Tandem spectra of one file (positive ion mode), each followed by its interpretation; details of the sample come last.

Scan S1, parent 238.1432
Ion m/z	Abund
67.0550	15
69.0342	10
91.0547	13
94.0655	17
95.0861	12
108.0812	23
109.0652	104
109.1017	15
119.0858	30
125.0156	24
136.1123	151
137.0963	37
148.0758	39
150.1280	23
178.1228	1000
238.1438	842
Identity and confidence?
Ion C13H20NO3+, likely [M+H]+ of C13H19NO3; structure open. Likely class: Azoles. Eluted at 165 s.
Annotated peaks: 109.0652 C7H9O+; 136.1123 C9H14N+; 178.1228 C11H16NO+ loss of C2H4O2; 238.1438 precursor

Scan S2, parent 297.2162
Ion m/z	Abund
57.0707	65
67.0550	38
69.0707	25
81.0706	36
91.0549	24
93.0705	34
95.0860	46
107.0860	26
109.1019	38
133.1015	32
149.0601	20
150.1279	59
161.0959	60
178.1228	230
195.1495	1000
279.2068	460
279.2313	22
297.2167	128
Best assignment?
The ion is C16H29N2O3+. Eluted at 162 s.
Annotated peaks: 57.0707 C4H9+; 95.0860 C7H11+; 150.1279 C10H16N+; 161.0959 C11H13O+; 178.1228 C11H16NO+; 195.1495 C11H19N2O+; 279.2068 C16H27N2O2+ loss of H2O; 297.2167 precursor

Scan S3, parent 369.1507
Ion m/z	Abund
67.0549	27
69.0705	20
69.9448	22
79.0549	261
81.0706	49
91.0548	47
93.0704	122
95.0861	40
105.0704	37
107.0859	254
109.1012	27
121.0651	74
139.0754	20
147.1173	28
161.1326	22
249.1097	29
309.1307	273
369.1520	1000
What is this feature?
Ion C16H26NaO8+, likely [M+Na]+ of C16H26O8; structure open. Eluted at 163 s.
Ranked candidates for C16H26O8 [M+Na]+: 3,6,8-triacetyloxyoctyl acetate, CC(=O)OCCC(CCC(CCOC(C)=O)OC(C)=O)OC(C)=O: 0.15; 2,7,8-triacetyloxyoctyl acetate, CC(=O)OCC(CCCCC(COC(C)=O)OC(C)=O)OC(C)=O: 0.09; (3,5,6-triacetyloxy-2-methylheptyl) acetate, CC(=O)OCC(C)C(CC(OC(C)=O)C(C)OC(C)=O)OC(C)=O: 0.07; [6-acetyloxy-2,5-bis(acetyloxymethyl)hexyl] acetate, CC(=O)OCC(CCC(COC(C)=O)COC(C)=O)COC(C)=O: 0.06; other: 0.63
Annotated peaks: 67.0549 C5H7+; 69.0705 C5H9+; 79.0549 C6H7+; 81.0706 C6H9+; 91.0548 C7H7+; 93.0704 C7H9+; 95.0861 C7H11+; 105.0704 C8H9+; 107.0859 C8H11+; 109.1012 C8H13+; 121.0651 C8H9O+; 139.0754 C8H11O2+; 147.1173 C11H15+; 161.1326 C12H17+; 249.1097 C12H18NaO4+; 309.1307 C14H22NaO6+ loss of C2H4O2; 369.1520 precursor

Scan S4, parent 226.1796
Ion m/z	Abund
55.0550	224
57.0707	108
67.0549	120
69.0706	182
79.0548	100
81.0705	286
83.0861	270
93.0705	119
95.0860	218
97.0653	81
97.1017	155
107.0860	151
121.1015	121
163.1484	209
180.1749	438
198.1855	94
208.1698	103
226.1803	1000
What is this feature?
The ion is C13H24NO2+. Eluted at 157 s.
Annotated peaks: 55.0550 C4H7+; 57.0707 C4H9+; 67.0549 C5H7+; 69.0706 C5H9+; 79.0548 C6H7+; 81.0705 C6H9+; 83.0861 C6H11+; 93.0705 C7H9+; 95.0860 C7H11+; 97.0653 C6H9O+; 97.1017 C7H13+; 107.0860 C8H11+; 121.1015 C9H13+; 163.1484 C12H19+ loss of CH5NO2; 180.1749 C12H22N+ loss of CH2O2; 198.1855 C12H24NO+ loss of CO; 208.1698 C13H22NO+ loss of H2O; 226.1803 precursor

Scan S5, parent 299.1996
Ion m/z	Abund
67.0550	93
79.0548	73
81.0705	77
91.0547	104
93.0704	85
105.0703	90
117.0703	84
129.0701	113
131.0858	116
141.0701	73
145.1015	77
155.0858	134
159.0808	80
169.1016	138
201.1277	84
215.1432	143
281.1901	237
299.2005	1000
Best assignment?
The ion is C20H27O2+. Eluted at 160 s.
Annotated peaks: 67.0550 C5H7+; 79.0548 C6H7+; 81.0705 C6H9+; 91.0547 C7H7+; 93.0704 C7H9+; 105.0703 C8H9+; 117.0703 C9H9+; 129.0701 C10H9+; 131.0858 C10H11+; 141.0701 C11H9+; 145.1015 C11H13+; 155.0858 C12H11+; 159.0808 C11H11O+; 169.1016 C13H13+; 201.1277 C14H17O+ loss of C6H10O; 215.1432 C15H19O+ loss of C5H8O; 281.1901 C20H25O+ loss of H2O; 299.2005 precursor

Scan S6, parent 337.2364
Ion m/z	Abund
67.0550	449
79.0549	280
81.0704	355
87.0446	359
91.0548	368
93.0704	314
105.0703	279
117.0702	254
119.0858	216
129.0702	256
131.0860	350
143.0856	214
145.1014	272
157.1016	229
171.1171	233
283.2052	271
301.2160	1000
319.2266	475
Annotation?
The ion is C20H33O4+. Eluted at 158 s.
Ranked candidates: dinoprost, CCCCCC(O)C=CC1C(O)CC(O)C1CC=CCCCC(=O)O as [M+H-H2O]+: 0.30; PGB1, CCCCCC(O)C=CC1=C(CCCCCCC(=O)O)C(=O)CC1 as [M+H]+: 0.26; Prostaglandin F2-alpha 1,11-lactone, CCCCCC(O)C=CC1C2CC(O)C1CC=CCCCC(=O)O2 as [M+H]+: 0.04; other: 0.40
Annotated peaks: 67.0550 C5H7+; 79.0549 C6H7+; 81.0704 C6H9+; 87.0446 C4H7O2+; 91.0548 C7H7+; 93.0704 C7H9+; 105.0703 C8H9+; 117.0702 C9H9+; 119.0858 C9H11+; 129.0702 C10H9+; 131.0860 C10H11+; 143.0856 C11H11+; 145.1014 C11H13+; 157.1016 C12H13+; 171.1171 C13H15+; 301.2160 C20H29O2+ loss of 2 H2O; 319.2266 C20H31O3+ loss of H2O

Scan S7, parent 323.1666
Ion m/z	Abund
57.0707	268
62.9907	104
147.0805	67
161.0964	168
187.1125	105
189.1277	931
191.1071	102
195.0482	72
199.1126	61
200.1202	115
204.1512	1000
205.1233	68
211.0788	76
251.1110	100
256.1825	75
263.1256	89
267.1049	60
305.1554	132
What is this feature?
Precursor ion composition C18H27O3S+; no structure assigned. Eluted at 159 s.
Annotated peaks: 57.0707 C4H9+; 62.9907 CH3OS+; 147.0805 C10H11O+; 161.0964 C11H13O+; 187.1125 C13H15O+; 189.1277 C13H17O+; 191.1071 C12H15O2+; 195.0482 C10H11O2S+; 199.1126 C14H15O+; 200.1202 C14H16O+•; 204.1512 C14H20O+•; 205.1233 C13H17O2+; 211.0788 C11H15O2S+; 251.1110 C14H19O2S+ loss of C4H8O; 267.1049 C14H19O3S+ loss of C4H8

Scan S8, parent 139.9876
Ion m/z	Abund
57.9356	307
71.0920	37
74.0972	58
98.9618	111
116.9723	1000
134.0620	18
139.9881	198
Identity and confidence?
Unassigned. Eluted at 164 s.

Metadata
Organism: Mus musculus
MS platform: Q Exactive Plus
Study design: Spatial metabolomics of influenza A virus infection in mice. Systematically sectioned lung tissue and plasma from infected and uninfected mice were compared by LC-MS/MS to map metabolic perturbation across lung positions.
Run details: method: C8 reverse phase, positive polarity, ddMS2, Q Exactive Plus; material: lung tissue; extract: methanol-water then dichloromethane-methanol; latitude and longitude as deposited: 35.19 N, 97.44 W; health: healthy; treatment: uninfected control
Title: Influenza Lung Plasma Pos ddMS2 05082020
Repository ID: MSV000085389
